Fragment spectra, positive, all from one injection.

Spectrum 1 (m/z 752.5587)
strong (>30%): 146.9812 184.0733 551.5002
medium (5-30%): 185.0744 361.2726 [C23H37O3+] 392.2912 [C20H43NO4P+] 573.4881 [C37H65O4+] 748.5856 748.6261 752.5593 [C43H79NO7P+ (precursor)]
Interpretation: The ion is C43H79NO7P+. Likely class: Glycerophospholipids. (p = 0.93). It comes off at 681 s.

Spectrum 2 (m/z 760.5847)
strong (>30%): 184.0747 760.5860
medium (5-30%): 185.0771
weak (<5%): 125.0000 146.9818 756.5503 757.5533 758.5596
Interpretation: Ion C42H83NO8P+, likely [M+H]+ of C42H82NO8P; structure open. (p = 0.97). It comes off at 685 s.

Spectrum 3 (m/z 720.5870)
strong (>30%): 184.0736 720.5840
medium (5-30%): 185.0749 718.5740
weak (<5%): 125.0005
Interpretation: Level 3: PC O-32:0 | C40H82NO7P | [M+H]+. Sum composition; the individual chains are not resolved. It comes off at 686 s.

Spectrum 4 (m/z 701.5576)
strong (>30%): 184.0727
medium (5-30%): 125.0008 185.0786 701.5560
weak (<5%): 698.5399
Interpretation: [M+H]+ of SM 34:2;O2, C39H77N2O6P. (p = 0.99). It comes off at 686 s.

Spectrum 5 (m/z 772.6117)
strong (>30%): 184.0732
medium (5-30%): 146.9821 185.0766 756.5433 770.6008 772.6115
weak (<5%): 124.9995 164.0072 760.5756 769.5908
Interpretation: No confident match or formula. It comes off at 695 s.

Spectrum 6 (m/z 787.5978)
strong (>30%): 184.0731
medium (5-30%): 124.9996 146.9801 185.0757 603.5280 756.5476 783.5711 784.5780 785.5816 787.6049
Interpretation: No annotation. It comes off at 696 s.

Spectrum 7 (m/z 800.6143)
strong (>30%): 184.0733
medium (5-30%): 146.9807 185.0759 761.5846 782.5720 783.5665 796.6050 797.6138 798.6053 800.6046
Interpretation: Ion C45H87NO8P+, likely [M+H]+ of C45H86NO8P; structure open. Likely class: Glycerophospholipids. (p = 0.94). It comes off at 706 s.

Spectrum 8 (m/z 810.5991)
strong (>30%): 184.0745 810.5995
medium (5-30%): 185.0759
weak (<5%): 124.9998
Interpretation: Ion C46H85NO8P+, likely [M+H]+ of C46H84NO8P; structure open. (p = 0.97). It comes off at 711 s.

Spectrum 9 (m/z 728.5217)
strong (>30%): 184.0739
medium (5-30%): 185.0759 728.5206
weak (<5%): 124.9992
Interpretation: Level 3: PC 32:3 | C40H74NO8P | [M+H]+. It comes off at 714 s.

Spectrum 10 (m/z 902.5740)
strong (>30%): 339.2907 [C21H39O3+] 625.5176 626.5220
medium (5-30%): 146.9805 203.1788 [C15H23+] 265.2525 [C18H33O+] 283.0190 286.9889 627.5208 832.5753
Interpretation: Ion C47H85NO13P+, likely [M+NH4]+ of C47H81O13P; structure open. Likely class: Glycerophospholipids. (p = 0.96). It comes off at 714 s.

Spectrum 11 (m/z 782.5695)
strong (>30%): 146.9819 184.0741 782.5703 [C42H82NNaO8P+ (precursor)]
medium (5-30%): 185.0765 577.5208 578.5227 597.4880 599.5010 600.4997 [C36H67NNaO4+] 723.4912 [C39H73NaO8P+]
Interpretation: The ion is C42H82NNaO8P+. (p = 0.97). It comes off at 716 s.

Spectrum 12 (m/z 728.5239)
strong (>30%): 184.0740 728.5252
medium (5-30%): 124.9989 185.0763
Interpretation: Level 3: PC 32:3 | C40H74NO8P | [M+H]+. Sum composition; the individual chains are not resolved. It comes off at 716 s.

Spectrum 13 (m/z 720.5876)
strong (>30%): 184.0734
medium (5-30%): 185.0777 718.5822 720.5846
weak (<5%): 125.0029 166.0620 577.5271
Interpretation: [M+H]+ of PC O-32:0, C40H82NO7P (rule-based lipid annotation). Sum composition; the individual chains are not resolved. It comes off at 718 s.

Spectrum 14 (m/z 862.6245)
strong (>30%): 264.2692 [C18H34N+] 520.5079 [C34H66NO2+]
medium (5-30%): 184.0734 252.2658 265.2727 282.2777 [C18H36NO+] 521.5145 538.5199 [C34H68NO3+] 844.6179 [C46H86NO12+] 845.6180 [C46H87NO12+•]
Interpretation: Level 3: C46H87NO13 | [M+H]+ | Hex2Cer 18:1;O2/16:0 or isomer. It comes off at 721 s.

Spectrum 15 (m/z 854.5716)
strong (>30%): 184.0744 854.5714 [C50H81NO8P+ (precursor)]
medium (5-30%): 125.0003 146.9816 185.0780 575.5048 [C37H67O4+] 576.5090 850.5524
weak (<5%): 783.5695 [C48H80O6P+] 851.5582
Interpretation: [M+H]+ of PC 42:10, C50H80NO8P. (p = 0.93). It comes off at 724 s.

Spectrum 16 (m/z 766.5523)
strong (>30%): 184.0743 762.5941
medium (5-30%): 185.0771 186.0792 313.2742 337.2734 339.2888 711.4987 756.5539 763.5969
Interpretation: Unassigned. It comes off at 727 s.

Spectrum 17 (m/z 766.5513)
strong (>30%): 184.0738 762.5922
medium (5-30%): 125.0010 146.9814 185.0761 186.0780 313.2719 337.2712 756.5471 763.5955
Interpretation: No confident match or formula. It comes off at 729 s.

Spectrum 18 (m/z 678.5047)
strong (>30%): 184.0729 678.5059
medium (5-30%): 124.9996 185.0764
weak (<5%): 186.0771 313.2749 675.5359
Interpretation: phosphatidylcholine; PC 28:0; C36H72NO8P; [M+H]+. Only the total of carbons and double bonds is known. It comes off at 730 s.

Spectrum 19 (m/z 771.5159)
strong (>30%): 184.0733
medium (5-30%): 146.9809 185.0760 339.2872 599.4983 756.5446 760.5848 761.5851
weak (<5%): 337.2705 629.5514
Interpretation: Unassigned. It comes off at 731 s.

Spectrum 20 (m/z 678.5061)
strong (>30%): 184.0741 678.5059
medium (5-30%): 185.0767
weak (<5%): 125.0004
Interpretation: Ion C36H73NO8P+, likely [M+H]+ of C36H72NO8P; structure open. (p = 1.00). It comes off at 734 s.

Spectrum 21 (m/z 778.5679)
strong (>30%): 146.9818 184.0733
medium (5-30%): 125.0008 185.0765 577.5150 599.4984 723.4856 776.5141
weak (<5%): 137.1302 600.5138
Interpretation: No annotation. It comes off at 735 s.

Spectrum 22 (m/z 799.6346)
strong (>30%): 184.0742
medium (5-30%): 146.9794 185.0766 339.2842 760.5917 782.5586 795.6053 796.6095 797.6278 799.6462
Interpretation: Unknown. It comes off at 740 s.

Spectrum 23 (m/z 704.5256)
strong (>30%): 184.0748 704.5240 [C38H75NO8P+ (precursor)]
medium (5-30%): 185.0765 339.2901 [C21H39O3+] 364.2621 702.5385
weak (<5%): 125.0006 166.0603 340.2943 561.5209
Interpretation: [M+H]+ of PC 30:1, C38H74NO8P (rule-based lipid annotation). Only the total of carbons and double bonds is known. It comes off at 741 s.

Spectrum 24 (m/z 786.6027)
strong (>30%): 184.0746 786.6030 [C44H85NO8P+ (precursor)]
medium (5-30%): 782.5682 783.5734
weak (<5%): 125.0009 146.9815 185.0777 601.5176 [C39H69O4+] 784.5775
Interpretation: The ion is C44H85NO8P+. (p = 1.00). It comes off at 742 s.

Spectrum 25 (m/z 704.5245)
strong (>30%): 184.0744 704.5247 [C38H75NO8P+ (precursor)]
medium (5-30%): 185.0778 339.2890 [C21H39O3+]
weak (<5%): 124.9999 340.2958 364.2612 561.5259 702.5383
Interpretation: Lipid: PC 30:1 (C38H74NO8P, [M+H]+). It comes off at 742 s.

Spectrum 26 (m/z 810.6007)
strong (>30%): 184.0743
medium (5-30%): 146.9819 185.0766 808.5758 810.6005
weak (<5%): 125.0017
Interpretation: Ion C46H85NO8P+, likely [M+H]+ of C46H84NO8P; structure open. (p = 0.94). It comes off at 743 s.

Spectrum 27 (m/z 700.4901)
strong (>30%): 184.0743
medium (5-30%): 146.9804 339.2892 [C21H39O3+] 364.2618 561.5255 [C37H69O3+] 700.4904 [C38H71NO8P+ (precursor)]
weak (<5%): 125.0014 185.0780 266.2848 [C18H36N+] 279.2675
Interpretation: Ion C38H71NO8P+, likely [M+H]+ of C38H70NO8P; structure open. (p = 0.97). It comes off at 743 s.

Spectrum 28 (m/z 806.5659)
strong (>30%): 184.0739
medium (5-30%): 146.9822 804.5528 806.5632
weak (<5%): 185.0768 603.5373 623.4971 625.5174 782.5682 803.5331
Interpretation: Ion C46H81NO8P+, likely [M+H]+ of C46H80NO8P; structure open. (p = 0.91). It comes off at 745 s.

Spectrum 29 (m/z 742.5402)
strong (>30%): 184.0731
medium (5-30%): 146.9820 185.0783 195.0017 550.4866 [C34H64NO4+] 598.4914 704.5215 [C38H75NO8P+] 726.5026 [C40H73NO8P+] 738.4886 742.5320 [C41H77NO8P+ (precursor)]
Interpretation: Tentative composition C41H77NO8P+. It comes off at 746 s.

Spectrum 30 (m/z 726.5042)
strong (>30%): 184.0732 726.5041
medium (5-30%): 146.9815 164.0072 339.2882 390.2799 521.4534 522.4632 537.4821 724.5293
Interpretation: The ion is C38H74NNaO8P+. (p = 0.93). It comes off at 747 s.

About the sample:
Organism or sample type: Homo sapiens
Mass spectrometer: maXis
Study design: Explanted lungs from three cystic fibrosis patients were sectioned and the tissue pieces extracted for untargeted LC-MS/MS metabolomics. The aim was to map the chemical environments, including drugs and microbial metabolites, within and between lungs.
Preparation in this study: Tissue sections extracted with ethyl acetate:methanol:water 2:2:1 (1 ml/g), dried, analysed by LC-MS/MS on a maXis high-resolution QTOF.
Material: lung tissue
Clinical group: cystic fibrosis
Extract: ethyl acetate:methanol:water 2:2:1
Project: Cystic Fibrosis Human lung tissue
